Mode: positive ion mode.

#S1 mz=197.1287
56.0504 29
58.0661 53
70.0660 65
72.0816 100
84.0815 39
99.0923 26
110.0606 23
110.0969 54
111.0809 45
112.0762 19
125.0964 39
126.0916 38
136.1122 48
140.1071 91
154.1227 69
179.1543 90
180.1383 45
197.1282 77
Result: Composition C10H17N2O2+; not identified further. Elutes at 114 s. Energy setting: 40.
Peak assignments: 197.1282: C10H17N2O2+ precursor; 154.1227: C9H16NO+ loss of HNCO; 140.1071: C8H14NO+ loss of C2H3NO; 136.1122: C9H14N+ loss of CH3NO2; 126.0916: C7H12NO+ loss of C3H5NO; 125.0964: C8H13O+ loss of C2H4N2O; 112.0762: C6H10NO+ loss of C4H7NO; 111.0809: C7H11O+ loss of C3H6N2O; 110.0969: C7H12N+ loss of C3H5NO2; 110.0606: C6H8NO+ loss of C4H9NO; 99.0923: C5H11N2+ loss of C5H6O2; 84.0815: C5H10N+; 72.0816: C4H10N+; 70.0660: C4H8N+; 58.0661: C3H8N+; 56.0504: C3H6N+

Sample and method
Organism: Mus musculus
Mass spectrometer: Thermo Q Exactive Plus Orbitrap
This injection: material: heart; genotype: hepatocyte-specific Fgf21 knockout (Alb-Cre); time: 8 weeks post-surgery; treatment: transverse aortic constriction; method: positive ion mode, reversed phase C18; surgery: TAC
Title: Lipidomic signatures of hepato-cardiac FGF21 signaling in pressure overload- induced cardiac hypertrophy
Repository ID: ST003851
